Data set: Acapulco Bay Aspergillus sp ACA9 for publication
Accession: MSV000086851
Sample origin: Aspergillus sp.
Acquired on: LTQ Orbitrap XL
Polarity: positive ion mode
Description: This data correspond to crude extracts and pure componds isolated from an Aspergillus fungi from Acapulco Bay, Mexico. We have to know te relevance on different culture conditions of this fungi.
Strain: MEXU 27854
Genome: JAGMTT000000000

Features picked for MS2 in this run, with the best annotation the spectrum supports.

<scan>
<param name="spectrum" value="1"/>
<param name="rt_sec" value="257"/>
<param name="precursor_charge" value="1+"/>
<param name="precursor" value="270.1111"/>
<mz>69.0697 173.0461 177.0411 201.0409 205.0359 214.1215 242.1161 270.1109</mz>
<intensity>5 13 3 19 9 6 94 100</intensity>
<annotation>"C5H9+" "C10H7NO2+•" "" "C11H7NO3+•" "" "C14H16NO+" "C15H16NO2+" "precursor"</annotation>
</scan>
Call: Best ion formula, uncertain: C16H16NO3+.

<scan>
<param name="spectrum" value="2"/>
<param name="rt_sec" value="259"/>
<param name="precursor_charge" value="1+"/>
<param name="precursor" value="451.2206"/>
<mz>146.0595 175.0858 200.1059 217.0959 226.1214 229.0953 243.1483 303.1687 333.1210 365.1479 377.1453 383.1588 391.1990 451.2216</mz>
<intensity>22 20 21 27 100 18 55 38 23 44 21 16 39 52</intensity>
<annotation>"C9H8NO+" "C10H11N2O+" "C13H14NO+" "C12H13N2O2+" "C15H16NO+" "C13H13N2O2+" "C15H19N2O+" "C17H23N2O3+" "C20H17N2O3+" "C21H21N2O4+" "" "C21H23N2O5+" "C24H27N2O3+" "precursor"</annotation>
</scan>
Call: C26H31N2O5+; most likely C26H30N2O5 as [M+H]+. No structure assigned. Likely class: Carboxylic acids and derivatives.

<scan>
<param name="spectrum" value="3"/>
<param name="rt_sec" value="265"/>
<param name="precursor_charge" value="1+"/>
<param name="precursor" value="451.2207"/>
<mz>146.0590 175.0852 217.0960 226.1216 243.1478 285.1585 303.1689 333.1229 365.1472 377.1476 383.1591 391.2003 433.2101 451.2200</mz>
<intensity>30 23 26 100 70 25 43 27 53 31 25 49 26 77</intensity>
<annotation>"C9H8NO+" "C10H11N2O+" "C12H13N2O2+" "C15H16NO+" "C15H19N2O+" "C17H21N2O2+" "C17H23N2O3+" "" "C21H21N2O4+" "C22H21N2O4+" "C21H23N2O5+" "C24H27N2O3+" "C26H29N2O4+" "precursor"</annotation>
</scan>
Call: C26H31N2O5+; most likely C26H30N2O5 as [M+H]+. No structure assigned. Likely class: Carboxylic acids and derivatives.

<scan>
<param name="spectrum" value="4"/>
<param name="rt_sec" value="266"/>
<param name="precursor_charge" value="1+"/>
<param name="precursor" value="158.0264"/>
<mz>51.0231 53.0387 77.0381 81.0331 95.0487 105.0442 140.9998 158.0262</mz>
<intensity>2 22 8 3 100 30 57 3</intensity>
<annotation>"" "C4H5+" "C6H5+ phenyl" "C5H5O+" "C6H7O+" "" "C6H5O2S+" "precursor"</annotation>
</scan>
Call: Neutral formula C6H7NO2S ([M+H]+); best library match Benzenesulfonamide, SMILES N=S(=O)(O)c1ccccc1.

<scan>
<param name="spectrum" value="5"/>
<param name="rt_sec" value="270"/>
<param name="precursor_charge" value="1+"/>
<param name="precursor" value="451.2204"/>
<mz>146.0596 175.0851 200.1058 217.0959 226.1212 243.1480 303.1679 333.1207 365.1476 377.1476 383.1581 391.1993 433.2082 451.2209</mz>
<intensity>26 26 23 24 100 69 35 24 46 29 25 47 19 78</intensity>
<annotation>"C9H8NO+" "C10H11N2O+" "C13H14NO+" "C12H13N2O2+" "C15H16NO+" "C15H19N2O+" "C17H23N2O3+" "C20H17N2O3+" "C21H21N2O4+" "C22H21N2O4+" "C21H23N2O5+" "C24H27N2O3+" "" "precursor"</annotation>
</scan>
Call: C26H31N2O5+; most likely C26H30N2O5 as [M+H]+. No structure assigned. Likely class: Carboxylic acids and derivatives.

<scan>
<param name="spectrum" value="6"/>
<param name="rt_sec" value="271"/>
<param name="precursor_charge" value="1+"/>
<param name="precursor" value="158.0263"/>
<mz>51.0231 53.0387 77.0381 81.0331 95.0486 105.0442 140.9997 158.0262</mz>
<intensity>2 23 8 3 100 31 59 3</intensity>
<annotation>"" "C4H5+" "C6H5+ phenyl" "C5H5O+" "C6H7O+" "" "C6H5O2S+" "precursor"</annotation>
</scan>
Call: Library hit: Benzenesulfonamide; C6H7NO2S; [M+H]+; N=S(=O)(O)c1ccccc1.

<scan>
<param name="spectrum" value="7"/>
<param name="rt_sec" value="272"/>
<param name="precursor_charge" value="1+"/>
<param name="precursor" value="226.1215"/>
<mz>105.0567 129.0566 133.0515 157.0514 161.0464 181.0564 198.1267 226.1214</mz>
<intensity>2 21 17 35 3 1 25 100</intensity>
<annotation>"" "C9H7N+•" "C8H7NO+•" "C10H7NO+•" "" "" "C14H16N+" "precursor"</annotation>
</scan>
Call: Best ion formula, uncertain: C15H16NO+.

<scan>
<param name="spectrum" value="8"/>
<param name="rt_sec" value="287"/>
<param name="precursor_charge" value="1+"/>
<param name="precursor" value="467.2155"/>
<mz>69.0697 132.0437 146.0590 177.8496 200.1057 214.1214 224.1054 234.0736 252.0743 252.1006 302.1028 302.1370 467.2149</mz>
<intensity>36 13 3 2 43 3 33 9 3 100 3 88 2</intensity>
<annotation>"C5H9+" "C8H6NO+" "" "" "C13H14NO+" "" "C15H14NO+" "" "" "C16H14NO2+" "" "C17H20NO4+" "precursor"</annotation>
</scan>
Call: C26H31N2O6+; most likely C26H30N2O6 as [M+H]+. No structure assigned.

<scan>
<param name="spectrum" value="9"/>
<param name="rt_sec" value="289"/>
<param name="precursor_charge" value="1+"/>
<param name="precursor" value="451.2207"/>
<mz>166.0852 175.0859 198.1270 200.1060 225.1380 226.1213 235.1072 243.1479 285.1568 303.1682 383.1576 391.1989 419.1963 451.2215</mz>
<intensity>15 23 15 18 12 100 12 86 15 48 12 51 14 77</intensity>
<annotation>"C9H12NO2+" "C10H11N2O+" "C14H16N+" "C13H14NO+" "C15H17N2+" "C15H16NO+" "C12H15N2O3+" "C15H19N2O+" "" "C17H23N2O3+" "C21H23N2O5+" "C24H27N2O3+" "" "precursor"</annotation>
</scan>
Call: C26H31N2O5+; most likely C26H30N2O5 as [M+H]+. No structure assigned. Likely class: Carboxylic acids and derivatives.

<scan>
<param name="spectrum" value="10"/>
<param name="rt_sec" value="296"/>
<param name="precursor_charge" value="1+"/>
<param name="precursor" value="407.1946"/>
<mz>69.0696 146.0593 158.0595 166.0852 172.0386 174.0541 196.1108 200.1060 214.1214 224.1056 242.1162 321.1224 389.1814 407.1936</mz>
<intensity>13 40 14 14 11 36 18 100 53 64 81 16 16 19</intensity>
<annotation>"C5H9+" "C9H8NO+" "C10H8NO+" "C9H12NO2+" "C10H6NO2+" "C10H8NO2+" "C14H14N+" "C13H14NO+" "C14H16NO+" "C15H14NO+" "C15H16NO2+" "C19H17N2O3+" "" "precursor"</annotation>
</scan>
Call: C24H27N2O4+; most likely C24H26N2O4 as [M+H]+. No structure assigned.

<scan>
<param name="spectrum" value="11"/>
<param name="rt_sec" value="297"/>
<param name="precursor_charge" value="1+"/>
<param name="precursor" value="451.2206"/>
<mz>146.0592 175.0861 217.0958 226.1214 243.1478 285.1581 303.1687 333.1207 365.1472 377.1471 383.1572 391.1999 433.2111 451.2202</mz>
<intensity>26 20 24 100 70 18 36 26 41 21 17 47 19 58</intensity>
<annotation>"C9H8NO+" "C10H11N2O+" "C12H13N2O2+" "C15H16NO+" "C15H19N2O+" "C17H21N2O2+" "C17H23N2O3+" "" "C21H21N2O4+" "C22H21N2O4+" "C21H23N2O5+" "C24H27N2O3+" "C26H29N2O4+" "precursor"</annotation>
</scan>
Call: C26H31N2O5+; most likely C26H30N2O5 as [M+H]+. No structure assigned. Likely class: Carboxylic acids and derivatives.

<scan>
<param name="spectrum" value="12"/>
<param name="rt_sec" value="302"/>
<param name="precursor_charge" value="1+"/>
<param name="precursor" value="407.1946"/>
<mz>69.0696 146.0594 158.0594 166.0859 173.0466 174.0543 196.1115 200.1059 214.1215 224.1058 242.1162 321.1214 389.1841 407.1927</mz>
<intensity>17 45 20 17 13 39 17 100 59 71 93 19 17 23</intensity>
<annotation>"C5H9+" "C9H8NO+" "C10H8NO+" "C9H12NO2+" "C10H7NO2+•" "C10H8NO2+" "C14H14N+" "C13H14NO+" "C14H16NO+" "C15H14NO+" "C15H16NO2+" "C19H17N2O3+" "C24H25N2O3+" "precursor"</annotation>
</scan>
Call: C24H27N2O4+; most likely C24H26N2O4 as [M+H]+. No structure assigned.

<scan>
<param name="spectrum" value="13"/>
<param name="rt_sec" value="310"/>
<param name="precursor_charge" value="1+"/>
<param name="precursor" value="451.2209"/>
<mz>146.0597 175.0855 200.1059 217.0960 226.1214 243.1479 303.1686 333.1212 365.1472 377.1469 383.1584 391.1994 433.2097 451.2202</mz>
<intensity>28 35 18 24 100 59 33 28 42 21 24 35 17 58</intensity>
<annotation>"C9H8NO+" "C10H11N2O+" "C13H14NO+" "C12H13N2O2+" "C15H16NO+" "C15H19N2O+" "C17H23N2O3+" "C20H17N2O3+" "C21H21N2O4+" "C22H21N2O4+" "C21H23N2O5+" "C24H27N2O3+" "C26H29N2O4+" "precursor"</annotation>
</scan>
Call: C26H31N2O5+; most likely C26H30N2O5 as [M+H]+. No structure assigned. Likely class: Carboxylic acids and derivatives.

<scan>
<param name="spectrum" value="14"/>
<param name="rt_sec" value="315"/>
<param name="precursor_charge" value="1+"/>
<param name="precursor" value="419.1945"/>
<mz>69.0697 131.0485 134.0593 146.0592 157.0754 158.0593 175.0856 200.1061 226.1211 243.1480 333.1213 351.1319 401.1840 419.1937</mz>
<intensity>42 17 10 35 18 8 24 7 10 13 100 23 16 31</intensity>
<annotation>"C5H9+" "C9H7O+" "C8H8NO+" "C9H8NO+" "C10H9N2+" "C10H8NO+" "C10H11N2O+" "C13H14NO+" "C15H16NO+" "C15H19N2O+" "C20H17N2O3+" "C20H19N2O4+" "C25H25N2O3+" "precursor"</annotation>
</scan>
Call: C25H27N2O4+; most likely C25H26N2O4 as [M+H]+. No structure assigned. Likely class: Carboxylic acids and derivatives.
Candidates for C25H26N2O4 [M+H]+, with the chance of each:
  0.17 9-deoxy-PF1233 B, C=CC(C)(C)C12Nc3ccccc3C1(O)CC1C(=O)OC(Cc3ccccc3)C(=O)N12
  0.83 something else

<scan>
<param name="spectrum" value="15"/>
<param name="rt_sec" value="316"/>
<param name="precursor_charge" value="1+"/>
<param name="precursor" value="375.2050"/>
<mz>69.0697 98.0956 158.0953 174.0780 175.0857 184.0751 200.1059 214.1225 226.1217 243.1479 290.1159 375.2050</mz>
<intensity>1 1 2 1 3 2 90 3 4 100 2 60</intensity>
<annotation>"" "" "" "" "" "" "C13H14NO+" "" "" "C15H19N2O+" "" "precursor"</annotation>
</scan>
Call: C24H27N2O2+; most likely C24H26N2O2 as [M+H]+. No structure assigned.

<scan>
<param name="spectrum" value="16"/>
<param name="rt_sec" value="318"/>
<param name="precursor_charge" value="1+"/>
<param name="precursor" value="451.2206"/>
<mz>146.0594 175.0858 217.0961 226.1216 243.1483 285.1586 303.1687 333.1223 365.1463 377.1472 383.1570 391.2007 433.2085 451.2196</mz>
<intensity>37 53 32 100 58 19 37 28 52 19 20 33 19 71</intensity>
<annotation>"C9H8NO+" "C10H11N2O+" "C12H13N2O2+" "C15H16NO+" "C15H19N2O+" "C17H21N2O2+" "C17H23N2O3+" "C20H17N2O3+" "" "C22H21N2O4+" "" "C24H27N2O3+" "" "precursor"</annotation>
</scan>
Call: C26H31N2O5+; most likely C26H30N2O5 as [M+H]+. No structure assigned. Likely class: Carboxylic acids and derivatives.

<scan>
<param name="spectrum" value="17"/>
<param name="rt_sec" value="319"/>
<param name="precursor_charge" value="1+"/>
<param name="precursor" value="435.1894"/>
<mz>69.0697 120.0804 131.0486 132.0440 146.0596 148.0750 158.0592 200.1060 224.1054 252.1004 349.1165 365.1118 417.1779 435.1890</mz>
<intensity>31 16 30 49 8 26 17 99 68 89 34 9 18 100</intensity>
<annotation>"C5H9+" "C8H10N+" "C9H7O+" "C8H6NO+" "C9H8NO+" "C9H10NO+" "C10H8NO+" "C13H14NO+" "C15H14NO+" "C16H14NO2+" "C20H17N2O4+" "C20H17N2O5+" "C25H25N2O4+" "precursor"</annotation>
</scan>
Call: The ion is C25H27N2O5+.

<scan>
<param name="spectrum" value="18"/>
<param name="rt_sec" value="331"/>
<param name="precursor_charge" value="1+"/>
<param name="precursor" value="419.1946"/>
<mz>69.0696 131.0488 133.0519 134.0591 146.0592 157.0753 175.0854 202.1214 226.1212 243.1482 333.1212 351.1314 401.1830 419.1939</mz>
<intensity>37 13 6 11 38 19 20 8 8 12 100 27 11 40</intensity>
<annotation>"C5H9+" "C9H7O+" "" "C8H8NO+" "C9H8NO+" "C10H9N2+" "C10H11N2O+" "C13H16NO+" "C15H16NO+" "C15H19N2O+" "C20H17N2O3+" "C20H19N2O4+" "C25H25N2O3+" "precursor"</annotation>
</scan>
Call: C25H27N2O4+; most likely C25H26N2O4 as [M+H]+. No structure assigned. Likely class: Carboxylic acids and derivatives.
Candidates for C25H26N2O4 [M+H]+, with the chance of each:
  0.17 9-deoxy-PF1233 B, C=CC(C)(C)C12Nc3ccccc3C1(O)CC1C(=O)OC(Cc3ccccc3)C(=O)N12
  0.83 something else

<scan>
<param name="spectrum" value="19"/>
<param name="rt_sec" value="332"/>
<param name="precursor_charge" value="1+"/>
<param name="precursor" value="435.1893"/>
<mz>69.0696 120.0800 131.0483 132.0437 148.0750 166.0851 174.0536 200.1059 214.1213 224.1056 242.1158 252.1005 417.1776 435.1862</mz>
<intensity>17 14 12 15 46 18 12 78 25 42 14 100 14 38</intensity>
<annotation>"C5H9+" "C8H10N+" "C9H7O+" "C8H6NO+" "C9H10NO+" "C9H12NO2+" "C10H8NO2+" "C13H14NO+" "C14H16NO+" "C15H14NO+" "C15H16NO2+" "C16H14NO2+" "C25H25N2O4+" "precursor"</annotation>
</scan>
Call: The ion is C25H27N2O5+.

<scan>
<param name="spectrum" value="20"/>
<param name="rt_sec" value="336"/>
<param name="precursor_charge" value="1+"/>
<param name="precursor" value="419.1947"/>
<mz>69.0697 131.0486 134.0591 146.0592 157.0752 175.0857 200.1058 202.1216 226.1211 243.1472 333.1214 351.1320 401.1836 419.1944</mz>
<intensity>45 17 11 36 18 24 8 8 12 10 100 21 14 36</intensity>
<annotation>"C5H9+" "C9H7O+" "C8H8NO+" "C9H8NO+" "C10H9N2+" "C10H11N2O+" "C13H14NO+" "C13H16NO+" "C15H16NO+" "C15H19N2O+" "C20H17N2O3+" "C20H19N2O4+" "C25H25N2O3+" "precursor"</annotation>
</scan>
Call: C25H27N2O4+; most likely C25H26N2O4 as [M+H]+. No structure assigned. Likely class: Carboxylic acids and derivatives.
Candidates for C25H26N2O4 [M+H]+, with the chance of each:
  0.17 9-deoxy-PF1233 B, C=CC(C)(C)C12Nc3ccccc3C1(O)CC1C(=O)OC(Cc3ccccc3)C(=O)N12
  0.83 something else

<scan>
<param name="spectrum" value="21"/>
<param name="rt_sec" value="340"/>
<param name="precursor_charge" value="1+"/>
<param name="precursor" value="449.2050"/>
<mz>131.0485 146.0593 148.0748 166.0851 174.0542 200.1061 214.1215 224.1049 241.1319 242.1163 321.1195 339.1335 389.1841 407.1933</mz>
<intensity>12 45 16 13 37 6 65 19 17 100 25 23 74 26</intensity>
<annotation>"C9H7O+" "C9H8NO+" "C9H10NO+" "C9H12NO2+" "C10H8NO2+" "C13H14NO+" "C14H16NO+" "C15H14NO+" "C15H17N2O+" "C15H16NO2+" "" "" "C24H25N2O3+" ""</annotation>
</scan>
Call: The ion is C26H29N2O5+. Likely class: Carboxylic acids and derivatives.

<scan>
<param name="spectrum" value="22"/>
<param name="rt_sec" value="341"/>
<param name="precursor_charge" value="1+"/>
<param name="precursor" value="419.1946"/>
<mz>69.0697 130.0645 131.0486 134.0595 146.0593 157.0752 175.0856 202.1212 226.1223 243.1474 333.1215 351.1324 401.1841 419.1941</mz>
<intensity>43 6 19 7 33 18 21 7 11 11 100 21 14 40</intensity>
<annotation>"C5H9+" "C9H8N+" "C9H7O+" "C8H8NO+" "C9H8NO+" "C10H9N2+" "C10H11N2O+" "C13H16NO+" "C15H16NO+" "C15H19N2O+" "C20H17N2O3+" "C20H19N2O4+" "C25H25N2O3+" "precursor"</annotation>
</scan>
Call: C25H27N2O4+; most likely C25H26N2O4 as [M+H]+. No structure assigned. Likely class: Carboxylic acids and derivatives.
Candidates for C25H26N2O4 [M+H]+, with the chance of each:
  0.17 9-deoxy-PF1233 B, C=CC(C)(C)C12Nc3ccccc3C1(O)CC1C(=O)OC(Cc3ccccc3)C(=O)N12
  0.83 something else

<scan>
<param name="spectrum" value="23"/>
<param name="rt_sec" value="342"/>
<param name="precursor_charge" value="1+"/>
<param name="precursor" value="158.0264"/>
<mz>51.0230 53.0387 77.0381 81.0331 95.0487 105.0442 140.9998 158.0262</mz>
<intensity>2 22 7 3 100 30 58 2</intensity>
<annotation>"" "C4H5+" "C6H5+ phenyl" "C5H5O+" "C6H7O+" "" "C6H5O2S+" "precursor"</annotation>
</scan>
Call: [M+H]+ of Benzenesulfonamide (C6H7NO2S); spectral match. N=S(=O)(O)c1ccccc1

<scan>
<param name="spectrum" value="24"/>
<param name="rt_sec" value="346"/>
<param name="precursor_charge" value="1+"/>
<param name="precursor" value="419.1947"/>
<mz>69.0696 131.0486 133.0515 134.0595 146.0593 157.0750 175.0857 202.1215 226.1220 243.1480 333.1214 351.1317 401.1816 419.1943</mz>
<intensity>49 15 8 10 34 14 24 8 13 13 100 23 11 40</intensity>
<annotation>"C5H9+" "C9H7O+" "" "C8H8NO+" "C9H8NO+" "C10H9N2+" "C10H11N2O+" "C13H16NO+" "C15H16NO+" "C15H19N2O+" "C20H17N2O3+" "C20H19N2O4+" "" "precursor"</annotation>
</scan>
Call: C25H27N2O4+; most likely C25H26N2O4 as [M+H]+. No structure assigned. Likely class: Carboxylic acids and derivatives.
Candidates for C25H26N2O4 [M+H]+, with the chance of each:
  0.17 9-deoxy-PF1233 B, C=CC(C)(C)C12Nc3ccccc3C1(O)CC1C(=O)OC(Cc3ccccc3)C(=O)N12
  0.83 something else

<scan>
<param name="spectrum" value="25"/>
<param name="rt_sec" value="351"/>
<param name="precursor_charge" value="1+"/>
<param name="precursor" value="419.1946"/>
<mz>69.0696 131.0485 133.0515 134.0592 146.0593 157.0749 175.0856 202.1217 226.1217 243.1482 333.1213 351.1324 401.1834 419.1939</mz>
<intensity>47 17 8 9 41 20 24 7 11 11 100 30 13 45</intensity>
<annotation>"C5H9+" "C9H7O+" "" "C8H8NO+" "C9H8NO+" "C10H9N2+" "C10H11N2O+" "C13H16NO+" "C15H16NO+" "C15H19N2O+" "C20H17N2O3+" "C20H19N2O4+" "C25H25N2O3+" "precursor"</annotation>
</scan>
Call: C25H27N2O4+; most likely C25H26N2O4 as [M+H]+. No structure assigned. Likely class: Carboxylic acids and derivatives.
Candidates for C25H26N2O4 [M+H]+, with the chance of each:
  0.17 9-deoxy-PF1233 B, C=CC(C)(C)C12Nc3ccccc3C1(O)CC1C(=O)OC(Cc3ccccc3)C(=O)N12
  0.83 something else

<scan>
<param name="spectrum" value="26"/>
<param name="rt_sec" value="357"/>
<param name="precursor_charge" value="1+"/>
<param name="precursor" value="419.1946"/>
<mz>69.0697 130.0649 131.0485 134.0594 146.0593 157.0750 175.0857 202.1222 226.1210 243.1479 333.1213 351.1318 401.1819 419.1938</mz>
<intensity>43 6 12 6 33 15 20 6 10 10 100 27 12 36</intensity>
<annotation>"C5H9+" "C9H8N+" "C9H7O+" "C8H8NO+" "C9H8NO+" "C10H9N2+" "C10H11N2O+" "C13H16NO+" "C15H16NO+" "C15H19N2O+" "C20H17N2O3+" "C20H19N2O4+" "" "precursor"</annotation>
</scan>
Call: C25H27N2O4+; most likely C25H26N2O4 as [M+H]+. No structure assigned. Likely class: Carboxylic acids and derivatives.
Candidates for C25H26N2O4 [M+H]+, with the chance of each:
  0.17 9-deoxy-PF1233 B, C=CC(C)(C)C12Nc3ccccc3C1(O)CC1C(=O)OC(Cc3ccccc3)C(=O)N12
  0.83 something else

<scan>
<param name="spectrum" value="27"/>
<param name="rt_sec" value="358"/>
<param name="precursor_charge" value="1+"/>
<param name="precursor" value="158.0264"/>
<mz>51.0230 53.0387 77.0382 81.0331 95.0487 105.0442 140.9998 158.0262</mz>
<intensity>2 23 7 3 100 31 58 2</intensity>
<annotation>"" "C4H5+" "C6H5+ phenyl" "C5H5O+" "C6H7O+" "" "C6H5O2S+" "precursor"</annotation>
</scan>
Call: Level 2: Benzenesulfonamide | C6H7NO2S | [M+H]+ | N=S(=O)(O)c1ccccc1

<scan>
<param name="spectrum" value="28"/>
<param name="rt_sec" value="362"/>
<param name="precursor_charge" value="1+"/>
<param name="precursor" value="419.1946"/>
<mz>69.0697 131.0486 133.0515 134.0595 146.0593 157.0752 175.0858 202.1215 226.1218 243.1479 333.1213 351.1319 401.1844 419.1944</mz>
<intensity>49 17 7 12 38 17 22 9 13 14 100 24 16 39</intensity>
<annotation>"C5H9+" "C9H7O+" "" "C8H8NO+" "C9H8NO+" "C10H9N2+" "C10H11N2O+" "C13H16NO+" "C15H16NO+" "C15H19N2O+" "C20H17N2O3+" "C20H19N2O4+" "C25H25N2O3+" "precursor"</annotation>
</scan>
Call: C25H27N2O4+; most likely C25H26N2O4 as [M+H]+. No structure assigned. Likely class: Carboxylic acids and derivatives.
Candidates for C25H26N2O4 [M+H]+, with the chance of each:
  0.17 9-deoxy-PF1233 B, C=CC(C)(C)C12Nc3ccccc3C1(O)CC1C(=O)OC(Cc3ccccc3)C(=O)N12
  0.83 something else

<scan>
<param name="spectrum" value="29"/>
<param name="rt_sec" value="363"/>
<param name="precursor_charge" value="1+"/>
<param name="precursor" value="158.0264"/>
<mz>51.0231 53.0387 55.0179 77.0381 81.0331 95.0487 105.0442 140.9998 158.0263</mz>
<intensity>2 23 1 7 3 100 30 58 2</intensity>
<annotation>"" "C4H5+" "C3H3O+" "C6H5+ phenyl" "C5H5O+" "C6H7O+" "" "C6H5O2S+" "precursor"</annotation>
</scan>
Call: Benzenesulfonamide, C6H7NO2S, [M+H]+, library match (level 2). SMILES c1ccccc1S(=N)(=O)O

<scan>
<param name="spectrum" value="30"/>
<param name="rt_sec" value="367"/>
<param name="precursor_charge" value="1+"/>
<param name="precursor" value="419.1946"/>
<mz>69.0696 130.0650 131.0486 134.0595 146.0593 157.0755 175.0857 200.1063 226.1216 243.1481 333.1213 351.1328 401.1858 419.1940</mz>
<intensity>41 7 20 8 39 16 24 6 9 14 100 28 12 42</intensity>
<annotation>"C5H9+" "C9H8N+" "C9H7O+" "C8H8NO+" "C9H8NO+" "C10H9N2+" "C10H11N2O+" "C13H14NO+" "C15H16NO+" "C15H19N2O+" "C20H17N2O3+" "C20H19N2O4+" "" "precursor"</annotation>
</scan>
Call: C25H27N2O4+; most likely C25H26N2O4 as [M+H]+. No structure assigned. Likely class: Carboxylic acids and derivatives.
Candidates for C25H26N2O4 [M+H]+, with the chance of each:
  0.17 9-deoxy-PF1233 B, C=CC(C)(C)C12Nc3ccccc3C1(O)CC1C(=O)OC(Cc3ccccc3)C(=O)N12
  0.83 something else

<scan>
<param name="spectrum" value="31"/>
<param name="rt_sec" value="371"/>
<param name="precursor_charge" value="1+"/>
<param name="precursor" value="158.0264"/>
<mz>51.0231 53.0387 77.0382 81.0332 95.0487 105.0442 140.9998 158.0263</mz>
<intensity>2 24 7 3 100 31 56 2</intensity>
<annotation>"" "C4H5+" "C6H5+ phenyl" "C5H5O+" "C6H7O+" "" "C6H5O2S+" "precursor"</annotation>
</scan>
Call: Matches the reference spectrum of Benzenesulfonamide. Formula C6H7NO2S, ion [M+H]+, structure N=S(=O)(O)c1ccccc1.

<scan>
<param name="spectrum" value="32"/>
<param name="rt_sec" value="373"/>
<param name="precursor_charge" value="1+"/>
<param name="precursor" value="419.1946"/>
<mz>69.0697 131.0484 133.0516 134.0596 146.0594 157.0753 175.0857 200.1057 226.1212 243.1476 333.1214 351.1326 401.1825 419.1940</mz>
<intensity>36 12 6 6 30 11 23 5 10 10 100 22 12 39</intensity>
<annotation>"C5H9+" "C9H7O+" "" "C8H8NO+" "C9H8NO+" "C10H9N2+" "C10H11N2O+" "C13H14NO+" "C15H16NO+" "C15H19N2O+" "C20H17N2O3+" "C20H19N2O4+" "" "precursor"</annotation>
</scan>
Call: C25H27N2O4+; most likely C25H26N2O4 as [M+H]+. No structure assigned. Likely class: Carboxylic acids and derivatives.
Candidates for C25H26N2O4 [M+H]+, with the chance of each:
  0.17 9-deoxy-PF1233 B, C=CC(C)(C)C12Nc3ccccc3C1(O)CC1C(=O)OC(Cc3ccccc3)C(=O)N12
  0.83 something else

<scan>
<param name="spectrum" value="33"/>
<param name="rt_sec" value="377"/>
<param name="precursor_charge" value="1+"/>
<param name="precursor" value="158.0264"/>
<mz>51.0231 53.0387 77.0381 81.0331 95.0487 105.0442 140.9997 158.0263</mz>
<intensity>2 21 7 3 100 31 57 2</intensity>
<annotation>"" "C4H5+" "C6H5+ phenyl" "C5H5O+" "C6H7O+" "" "C6H5O2S+" "precursor"</annotation>
</scan>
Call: C6H7NO2S, seen as [M+H]+. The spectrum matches Benzenesulfonamide, N=S(=O)(O)c1ccccc1 (MSI level 2).
